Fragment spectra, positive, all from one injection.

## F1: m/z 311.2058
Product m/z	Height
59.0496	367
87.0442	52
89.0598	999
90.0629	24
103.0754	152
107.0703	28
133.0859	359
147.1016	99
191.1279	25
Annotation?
Ion C14H31O7+, likely [M+H]+ of C14H30O7; structure open. Class: Organooxygen compounds. Elutes at 158 s.
Ranked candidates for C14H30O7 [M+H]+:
  CC(O)COC(C)COCCOCCOCCOCCO (in silico), p=0.08
  CC(CO)OCC(C)OCCOCCOCCOCCO (in silico), p=0.07
  CC(O)COCCOCCOCCOCCOCC(C)O (in silico), p=0.03
  none of these, p=0.82
Peaks:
  59.0496 C3H7O+
  87.0442 C4H7O2+
  89.0598 C4H9O2+
  103.0754 C5H11O2+
  133.0859 C6H13O3+
  147.1016 C7H15O3+

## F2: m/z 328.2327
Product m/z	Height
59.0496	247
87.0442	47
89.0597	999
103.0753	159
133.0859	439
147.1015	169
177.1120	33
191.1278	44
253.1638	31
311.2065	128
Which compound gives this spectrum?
Ion C14H34NO7+, likely [M+NH4]+ of C14H30O7; structure open. Class: Organooxygen compounds. Elutes at 158 s.
Ranked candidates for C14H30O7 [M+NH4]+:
  OCCCOCCOCCOCCOCCOCCCO, p=0.10
  OCCCOCCCOCCOCCOCCOCCO (in silico), p=0.05
  CC(O)COC(C)COCCOCCOCCOCCO (in silico), p=0.04
  none of these, p=0.81
Peaks:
  59.0496 C3H7O+
  87.0442 C4H7O2+
  89.0597 C4H9O2+
  103.0753 C5H11O2+
  133.0859 C6H13O3+
  147.1015 C7H15O3+
  311.2065 C14H31O7+ (loss of NH3)

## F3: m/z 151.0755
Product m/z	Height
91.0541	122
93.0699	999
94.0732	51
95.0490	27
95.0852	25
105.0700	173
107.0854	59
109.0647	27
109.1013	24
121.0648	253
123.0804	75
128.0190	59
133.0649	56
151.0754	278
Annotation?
Ion formula C9H11O2+; adduct and structure open. Elutes at 160 s.
Peaks:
  91.0541 C7H7+ (loss of C2H4O2)
  93.0699 C7H9+ (loss of C2H2O2)
  105.0700 C8H9+ (loss of CH2O2)
  107.0854 C8H11+ (loss of CO2)
  121.0648 C8H9O+ (loss of CH2O)
  123.0804 C8H11O+ (loss of CO)
  133.0649 C9H9O+ (loss of H2O)
  151.0754 C9H11O2+ precursor

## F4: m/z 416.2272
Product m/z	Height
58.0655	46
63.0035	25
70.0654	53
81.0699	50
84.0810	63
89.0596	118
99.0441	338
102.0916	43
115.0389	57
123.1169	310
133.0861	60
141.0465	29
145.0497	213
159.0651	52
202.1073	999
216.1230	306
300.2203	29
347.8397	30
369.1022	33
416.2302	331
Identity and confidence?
Ion C20H34NO8+, likely [M+H]+ of C20H33NO8; structure open. Elutes at 160 s.
Peaks:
  58.0655 C3H8N+
  70.0654 C4H8N+
  81.0699 C6H9+
  84.0810 C5H10N+
  89.0596 C4H9O2+
  99.0441 C5H7O2+
  102.0916 C5H12NO+
  115.0389 C5H7O3+
  123.1169 C9H15+
  133.0861 C6H13O3+
  145.0497 C6H9O4+
  159.0651 C7H11O4+
  202.1073 C9H16NO4+
  216.1230 C10H18NO4+
  416.2302 C20H34NO8+ precursor

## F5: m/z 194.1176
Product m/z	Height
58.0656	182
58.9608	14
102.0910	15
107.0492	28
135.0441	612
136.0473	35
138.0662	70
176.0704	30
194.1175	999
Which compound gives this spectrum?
Ion formula C11H16NO2+; adduct and structure open. May be an in-source fragment. Elutes at 162 s.
Peaks:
  58.0656 C3H8N+
  107.0492 C7H7O+ (loss of C4H9NO)
  135.0441 C8H7O2+ (loss of C3H9N)
  194.1175 C11H16NO2+ precursor

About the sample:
Species: Homo sapiens
Instrument: Q Exactive
Study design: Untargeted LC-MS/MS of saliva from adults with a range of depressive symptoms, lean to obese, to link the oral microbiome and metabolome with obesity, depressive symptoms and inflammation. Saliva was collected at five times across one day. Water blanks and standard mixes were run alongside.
Time: 10:00 h
Material: saliva
Extract: 80% methanol
Project: SEED - Saliva Dataset
